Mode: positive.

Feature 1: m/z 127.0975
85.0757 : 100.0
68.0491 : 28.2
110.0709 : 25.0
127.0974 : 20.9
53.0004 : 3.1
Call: Ion C5H11N4+, likely [M+H]+ of C5H10N4; structure open. Likely class: Organonitrogen compounds. It comes off at 285 s. Collision energy 35.
Possible structures for C5H10N4 [M+H]+ (probability): 2-(3-cyanopropyl)guanidine, N#CCCCN=C(N)N: 0.49; 5,6-dihydro-1H-pyridazine-2-carboximidamide, N=C(N)N1C=CCCN1: 0.04; not listed: 0.47
Peaks: m/z 68.0491 C4H6N+ (CH5N3 lost); m/z 85.0757 C4H9N2+ (CH2N2 lost); m/z 110.0709 C5H8N3+ (NH3 lost); m/z 127.0974 C5H11N4+ (precursor)

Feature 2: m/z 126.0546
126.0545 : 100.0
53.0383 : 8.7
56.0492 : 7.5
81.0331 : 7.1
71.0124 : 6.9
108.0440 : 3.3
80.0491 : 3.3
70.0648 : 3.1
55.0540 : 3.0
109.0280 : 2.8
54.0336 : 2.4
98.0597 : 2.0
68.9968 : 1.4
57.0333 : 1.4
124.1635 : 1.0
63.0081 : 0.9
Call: Ion C6H8NO2+, likely [M+H]+ of C6H7NO2; structure open. It comes off at 285 s. Collision energy 35.
Possible structures for C6H7NO2 [M+H]+ (probability): 2-methyl-4H-1,4-oxazepin-5-one, CC1=CNC(=O)C=CO1: 0.06; Cc1occc(=O)c1N (in silico): 0.04; Cc1c(N)occc1=O (in silico): 0.03; not listed: 0.87
Peaks: m/z 53.0383 C4H5+ (C2H3NO2 lost); m/z 54.0336 C3H4N+ (C3H4O2 lost); m/z 55.0540 C4H7+ (C2HNO2 lost); m/z 56.0492 C3H6N+ (C3H2O2 lost); m/z 57.0333 C3H5O+ (C3H3NO lost); m/z 68.9968 C3HO2+ (C3H7N lost); m/z 70.0648 C4H8N+ (C2O2 lost); m/z 71.0124 C3H3O2+ (C3H5N lost); m/z 80.0491 C5H6N+ (CH2O2 lost); m/z 81.0331 C5H5O+ (CH3NO lost); m/z 98.0597 C5H8NO+ (CO lost); m/z 108.0440 C6H6NO+ (H2O lost); m/z 109.0280 C6H5O2+ (NH3 lost); m/z 126.0545 C6H8NO2+ (precursor)

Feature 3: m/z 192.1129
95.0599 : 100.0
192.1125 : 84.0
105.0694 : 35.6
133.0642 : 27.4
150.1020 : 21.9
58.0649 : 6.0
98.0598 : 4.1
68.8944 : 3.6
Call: Ion C10H14N3O+, likely [M+H]+ of C10H13N3O; structure open. It comes off at 289 s. Collision energy 35.
Possible structures for C10H13N3O [M+H]+ (probability): N-[2-(1H-imidazol-5-yl)ethyl]pent-4-ynamide, C#CCCC(=O)NCCc1cnc[nH]1: 0.34; 3-[2-(1H-imidazol-5-yl)ethylamino]cyclopent-2-en-1-one, O=C1C=C(NCCc2cnc[nH]2)CC1: 0.08; not listed: 0.58
Peaks: m/z 58.0649 C3H8N+; m/z 95.0599 C5H7N2+ (C5H7NO lost); m/z 98.0598 C5H8NO+ (C5H6N2 lost); m/z 105.0694 C8H9+ (C2H5N3O lost); m/z 133.0642 C9H9O+ (CH5N3 lost); m/z 150.1020 C8H12N3+ (C2H2O lost); m/z 192.1125 C10H14N3O+ (precursor)

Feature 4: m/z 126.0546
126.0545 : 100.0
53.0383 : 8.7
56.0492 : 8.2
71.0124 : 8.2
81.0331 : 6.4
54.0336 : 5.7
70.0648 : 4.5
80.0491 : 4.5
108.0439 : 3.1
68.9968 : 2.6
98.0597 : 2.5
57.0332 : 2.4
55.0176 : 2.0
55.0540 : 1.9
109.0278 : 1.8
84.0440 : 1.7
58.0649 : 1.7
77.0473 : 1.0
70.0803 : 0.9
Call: Composition C6H8NO2+; not identified further. May be an in-source fragment. It comes off at 276 s. Collision energy 35.
Peaks: m/z 53.0383 C4H5+ (C2H3NO2 lost); m/z 54.0336 C3H4N+ (C3H4O2 lost); m/z 55.0176 C3H3O+ (C3H5NO lost); m/z 55.0540 C4H7+ (C2HNO2 lost); m/z 56.0492 C3H6N+ (C3H2O2 lost); m/z 57.0332 C3H5O+ (C3H3NO lost); m/z 68.9968 C3HO2+ (C3H7N lost); m/z 70.0648 C4H8N+ (C2O2 lost); m/z 71.0124 C3H3O2+ (C3H5N lost); m/z 80.0491 C5H6N+ (CH2O2 lost); m/z 81.0331 C5H5O+ (CH3NO lost); m/z 84.0440 C4H6NO+ (C2H2O lost); m/z 98.0597 C5H8NO+ (CO lost); m/z 108.0439 C6H6NO+ (H2O lost); m/z 109.0278 C6H5O2+ (NH3 lost); m/z 126.0545 C6H8NO2+ (precursor)

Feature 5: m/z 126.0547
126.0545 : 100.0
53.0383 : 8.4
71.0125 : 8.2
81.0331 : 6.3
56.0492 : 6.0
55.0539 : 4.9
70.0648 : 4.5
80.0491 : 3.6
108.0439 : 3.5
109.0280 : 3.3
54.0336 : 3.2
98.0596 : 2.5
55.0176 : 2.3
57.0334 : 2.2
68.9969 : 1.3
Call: Composition C6H8NO2+; not identified further. May be an in-source fragment. It comes off at 273 s. Collision energy 35.
Peaks: m/z 53.0383 C4H5+ (C2H3NO2 lost); m/z 54.0336 C3H4N+ (C3H4O2 lost); m/z 55.0176 C3H3O+ (C3H5NO lost); m/z 55.0539 C4H7+ (C2HNO2 lost); m/z 56.0492 C3H6N+ (C3H2O2 lost); m/z 57.0334 C3H5O+ (C3H3NO lost); m/z 68.9969 C3HO2+ (C3H7N lost); m/z 70.0648 C4H8N+ (C2O2 lost); m/z 71.0125 C3H3O2+ (C3H5N lost); m/z 80.0491 C5H6N+ (CH2O2 lost); m/z 81.0331 C5H5O+ (CH3NO lost); m/z 98.0596 C5H8NO+ (CO lost); m/z 108.0439 C6H6NO+ (H2O lost); m/z 109.0280 C6H5O2+ (NH3 lost); m/z 126.0545 C6H8NO2+ (precursor)

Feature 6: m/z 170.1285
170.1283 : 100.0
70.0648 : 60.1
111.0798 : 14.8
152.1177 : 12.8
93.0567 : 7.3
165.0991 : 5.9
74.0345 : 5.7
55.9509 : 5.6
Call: Composition C8H16N3O+; not identified further. It comes off at 284 s. Collision energy 35.
Peaks: m/z 70.0648 C4H8N+; m/z 93.0567 C6H7N+•; m/z 111.0798 C7H11O+ (CH5N3 lost); m/z 152.1177 C8H14N3+ (H2O lost); m/z 170.1283 C8H16N3O+ (precursor)

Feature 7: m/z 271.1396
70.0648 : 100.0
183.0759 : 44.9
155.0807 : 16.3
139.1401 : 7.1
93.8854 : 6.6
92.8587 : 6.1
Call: Ion C11H19N4O4+, likely [M+H]+ of C11H18N4O4; structure open. Likely class: Carboxylic acids and derivatives. It comes off at 288 s. Collision energy 35.
Possible structures for C11H18N4O4 [M+H]+ (probability): CC(NC(=O)C1CCCN1C(=O)CNC=O)C(N)=O (in silico): 0.11; CC(NC(=O)CNC(=O)C1CCCN1C=O)C(N)=O (in silico): 0.08; not listed: 0.81
Peaks: m/z 70.0648 C4H8N+; m/z 155.0807 C7H11N2O2+; m/z 183.0759 C8H11N2O3+ (C3H8N2O lost)

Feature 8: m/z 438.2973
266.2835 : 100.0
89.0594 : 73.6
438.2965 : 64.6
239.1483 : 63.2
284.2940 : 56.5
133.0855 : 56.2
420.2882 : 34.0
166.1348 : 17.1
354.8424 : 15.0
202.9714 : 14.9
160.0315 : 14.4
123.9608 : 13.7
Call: [M+H]+ of LPE O-16:1, C21H44NO6P. It comes off at 274 s. Collision energy 35.
Peaks: m/z 266.2835 C18H36N+; m/z 284.2940 C18H38NO+; m/z 438.2965 C21H45NO6P+ (precursor)

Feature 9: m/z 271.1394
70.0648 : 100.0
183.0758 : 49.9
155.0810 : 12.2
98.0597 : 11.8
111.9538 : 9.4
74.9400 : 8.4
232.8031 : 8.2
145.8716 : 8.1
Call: Ion C11H19N4O4+, likely [M+H]+ of C11H18N4O4; structure open. Likely class: Carboxylic acids and derivatives. It comes off at 285 s. Collision energy 35.
Possible structures for C11H18N4O4 [M+H]+ (probability): CC(NC(=O)C1CCCN1C(=O)CNC=O)C(N)=O (in silico): 0.11; CC(NC(=O)CNC(=O)C1CCCN1C=O)C(N)=O (in silico): 0.08; not listed: 0.81
Peaks: m/z 70.0648 C4H8N+; m/z 98.0597 C5H8NO+; m/z 155.0810 C7H11N2O2+; m/z 183.0758 C8H11N2O3+ (C3H8N2O lost)

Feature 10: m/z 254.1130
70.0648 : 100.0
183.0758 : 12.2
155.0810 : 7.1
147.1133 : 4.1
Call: Composition C11H16N3O4+; not identified further. Likely class: Carboxylic acids and derivatives. It comes off at 285 s. Collision energy 35.
Peaks: m/z 70.0648 C4H8N+; m/z 155.0810 C7H11N2O2+ (C4H5NO2 lost); m/z 183.0758 C8H11N2O3+ (C3H5NO lost)

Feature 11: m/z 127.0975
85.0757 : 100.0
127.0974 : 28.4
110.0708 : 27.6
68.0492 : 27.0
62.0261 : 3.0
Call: Ion C5H11N4+, likely [M+H]+ of C5H10N4; structure open. Likely class: Organonitrogen compounds. It comes off at 280 s. Collision energy 35.
Possible structures for C5H10N4 [M+H]+ (probability): 2-(3-cyanopropyl)guanidine, N#CCCCN=C(N)N: 0.49; 5,6-dihydro-1H-pyridazine-2-carboximidamide, N=C(N)N1C=CCCN1: 0.04; not listed: 0.47
Peaks: m/z 68.0492 C4H6N+ (CH5N3 lost); m/z 85.0757 C4H9N2+ (CH2N2 lost); m/z 110.0708 C5H8N3+ (NH3 lost); m/z 127.0974 C5H11N4+ (precursor)

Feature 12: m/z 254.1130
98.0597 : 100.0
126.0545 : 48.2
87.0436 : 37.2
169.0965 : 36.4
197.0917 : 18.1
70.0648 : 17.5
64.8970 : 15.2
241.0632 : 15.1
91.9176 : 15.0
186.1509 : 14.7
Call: Composition C11H16N3O4+; not identified further. Likely class: Carboxylic acids and derivatives. It comes off at 274 s. Collision energy 35.
Peaks: m/z 70.0648 C4H8N+; m/z 87.0436 C4H7O2+; m/z 98.0597 C5H8NO+; m/z 126.0545 C6H8NO2+; m/z 169.0965 C8H13N2O2+ (C3H3NO2 lost); m/z 197.0917 C9H13N2O3+ (C2H3NO lost)

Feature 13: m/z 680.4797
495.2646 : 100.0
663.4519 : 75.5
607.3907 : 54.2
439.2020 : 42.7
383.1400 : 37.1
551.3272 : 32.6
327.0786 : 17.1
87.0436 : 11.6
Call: [M+NH4]+ of C42H63O4P: Tris(2,4-di-tert-butylphenyl)phosphate, CC(C)(C)c1ccc(OP(=O)(Oc2ccc(C(C)(C)C)cc2C(C)(C)C)Oc2ccc(C(C)(C)C)cc2C(C)(C)C)c(C(C)(C)C)c1, or an isomer much like it. Likely class: Organic phosphoric acids and derivatives. It comes off at 280 s. Collision energy 35.
Possible structures for C42H63O4P [M+NH4]+ (probability): Tris(2,4-di-tert-butylphenyl)phosphate, CC(C)(C)c1ccc(OP(=O)(Oc2ccc(C(C)(C)C)cc2C(C)(C)C)Oc2ccc(C(C)(C)C)cc2C(C)(C)C)c(C(C)(C)C)c1: 0.42; not listed: 0.58
Peaks: m/z 383.1400 C22H24O4P+; m/z 439.2020 C26H32O4P+; m/z 495.2646 C30H40O4P+; m/z 551.3272 C34H48O4P+; m/z 607.3907 C38H56O4P+ (C4H11N lost); m/z 663.4519 C42H64O4P+ (NH3 lost)

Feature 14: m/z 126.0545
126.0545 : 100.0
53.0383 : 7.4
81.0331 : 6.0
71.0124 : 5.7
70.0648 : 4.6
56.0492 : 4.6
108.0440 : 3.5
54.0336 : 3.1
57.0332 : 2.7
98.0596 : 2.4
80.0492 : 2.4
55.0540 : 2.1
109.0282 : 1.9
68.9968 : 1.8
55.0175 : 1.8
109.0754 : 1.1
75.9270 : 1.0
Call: Ion C6H8NO2+, likely [M+H]+ of C6H7NO2; structure open. It comes off at 282 s. Collision energy 35.
Possible structures for C6H7NO2 [M+H]+ (probability): 2-methyl-4H-1,4-oxazepin-5-one, CC1=CNC(=O)C=CO1: 0.06; Cc1occc(=O)c1N (in silico): 0.04; Cc1c(N)occc1=O (in silico): 0.03; not listed: 0.87
Peaks: m/z 53.0383 C4H5+ (C2H3NO2 lost); m/z 54.0336 C3H4N+ (C3H4O2 lost); m/z 55.0175 C3H3O+ (C3H5NO lost); m/z 55.0540 C4H7+ (C2HNO2 lost); m/z 56.0492 C3H6N+ (C3H2O2 lost); m/z 57.0332 C3H5O+ (C3H3NO lost); m/z 68.9968 C3HO2+ (C3H7N lost); m/z 70.0648 C4H8N+ (C2O2 lost); m/z 71.0124 C3H3O2+ (C3H5N lost); m/z 80.0492 C5H6N+ (CH2O2 lost); m/z 81.0331 C5H5O+ (CH3NO lost); m/z 98.0596 C5H8NO+ (CO lost); m/z 108.0440 C6H6NO+ (H2O lost); m/z 109.0282 C6H5O2+ (NH3 lost); m/z 126.0545 C6H8NO2+ (precursor)

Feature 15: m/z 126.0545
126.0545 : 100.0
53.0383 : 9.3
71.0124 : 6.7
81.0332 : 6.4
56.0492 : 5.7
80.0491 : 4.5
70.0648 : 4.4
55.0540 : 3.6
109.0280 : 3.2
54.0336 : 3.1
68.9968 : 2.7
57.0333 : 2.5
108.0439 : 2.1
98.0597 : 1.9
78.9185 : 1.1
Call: Ion C6H8NO2+, likely [M+H]+ of C6H7NO2; structure open. It comes off at 288 s. Collision energy 35.
Possible structures for C6H7NO2 [M+H]+ (probability): 2-methyl-4H-1,4-oxazepin-5-one, CC1=CNC(=O)C=CO1: 0.06; Cc1occc(=O)c1N (in silico): 0.04; Cc1c(N)occc1=O (in silico): 0.03; not listed: 0.87
Peaks: m/z 53.0383 C4H5+ (C2H3NO2 lost); m/z 54.0336 C3H4N+ (C3H4O2 lost); m/z 55.0540 C4H7+ (C2HNO2 lost); m/z 56.0492 C3H6N+ (C3H2O2 lost); m/z 57.0333 C3H5O+ (C3H3NO lost); m/z 68.9968 C3HO2+ (C3H7N lost); m/z 70.0648 C4H8N+ (C2O2 lost); m/z 71.0124 C3H3O2+ (C3H5N lost); m/z 80.0491 C5H6N+ (CH2O2 lost); m/z 81.0332 C5H5O+ (CH3NO lost); m/z 98.0597 C5H8NO+ (CO lost); m/z 108.0439 C6H6NO+ (H2O lost); m/z 109.0280 C6H5O2+ (NH3 lost); m/z 126.0545 C6H8NO2+ (precursor)

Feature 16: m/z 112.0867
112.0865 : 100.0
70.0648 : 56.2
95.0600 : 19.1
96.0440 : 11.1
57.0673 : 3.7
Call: Composition C5H10N3+; not identified further. It comes off at 283 s. Collision energy 35.
Possible structures for C5H9N3 [M+H]+ (probability): 2,5-dihydropyrrole-1-carboximidamide, N=C(N)N1CC=CC1: 0.14; 6-methyl-4,5-dihydropyrimidin-2-amine, CC1=NC(N)=NCC1: 0.12; Histamine, NCCc1c[nH]cn1: 0.09; 5-imino-3,4-dihydro-2H-pyridin-6-amine, N=C1CCCN=C1N: 0.04; not listed: 0.61
Peaks: m/z 70.0648 C4H8N+ (CH2N2 lost); m/z 95.0600 C5H7N2+ (NH3 lost); m/z 112.0865 C5H10N3+ (precursor)

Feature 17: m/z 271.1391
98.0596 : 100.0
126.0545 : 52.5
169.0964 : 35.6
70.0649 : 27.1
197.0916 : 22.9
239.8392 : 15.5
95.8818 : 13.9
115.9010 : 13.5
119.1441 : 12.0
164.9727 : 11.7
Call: Ion C11H19N4O4+, likely [M+H]+ of C11H18N4O4; structure open. Likely class: Carboxylic acids and derivatives. It comes off at 275 s. Collision energy 35.
Possible structures for C11H18N4O4 [M+H]+ (probability): CC(NC(=O)C1CCCN1C=O)C(=O)NCC(N)=O (in silico): 0.15; not listed: 0.85
Peaks: m/z 70.0649 C4H8N+; m/z 98.0596 C5H8NO+; m/z 126.0545 C6H8NO2+; m/z 169.0964 C8H13N2O2+; m/z 197.0916 C9H13N2O3+ (C2H6N2O lost)

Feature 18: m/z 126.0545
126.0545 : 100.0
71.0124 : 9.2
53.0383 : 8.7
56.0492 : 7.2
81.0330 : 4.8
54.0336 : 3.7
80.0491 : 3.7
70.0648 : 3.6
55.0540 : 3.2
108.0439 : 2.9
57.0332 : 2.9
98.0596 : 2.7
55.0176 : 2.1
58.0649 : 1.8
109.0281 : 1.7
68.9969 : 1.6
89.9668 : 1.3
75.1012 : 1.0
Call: Ion C6H8NO2+, likely [M+H]+ of C6H7NO2; structure open. It comes off at 279 s. Collision energy 35.
Possible structures for C6H7NO2 [M+H]+ (probability): 2-methyl-4H-1,4-oxazepin-5-one, CC1=CNC(=O)C=CO1: 0.06; Cc1occc(=O)c1N (in silico): 0.04; Cc1c(N)occc1=O (in silico): 0.03; not listed: 0.87
Peaks: m/z 53.0383 C4H5+ (C2H3NO2 lost); m/z 54.0336 C3H4N+ (C3H4O2 lost); m/z 55.0176 C3H3O+ (C3H5NO lost); m/z 55.0540 C4H7+ (C2HNO2 lost); m/z 56.0492 C3H6N+ (C3H2O2 lost); m/z 57.0332 C3H5O+ (C3H3NO lost); m/z 68.9969 C3HO2+ (C3H7N lost); m/z 70.0648 C4H8N+ (C2O2 lost); m/z 71.0124 C3H3O2+ (C3H5N lost); m/z 80.0491 C5H6N+ (CH2O2 lost); m/z 81.0330 C5H5O+ (CH3NO lost); m/z 98.0596 C5H8NO+ (CO lost); m/z 108.0439 C6H6NO+ (H2O lost); m/z 109.0281 C6H5O2+ (NH3 lost); m/z 126.0545 C6H8NO2+ (precursor)

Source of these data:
Organism: Homo sapiens
Instrument: Obitrap ID-X Tribrid
Run details: clinical group: deceased body donor; time: 2-10 days (fresh, pre-placement); material: tibial bone; method: HILIC, positive ESI, metabolomics; decomposition stage: Fresh
Data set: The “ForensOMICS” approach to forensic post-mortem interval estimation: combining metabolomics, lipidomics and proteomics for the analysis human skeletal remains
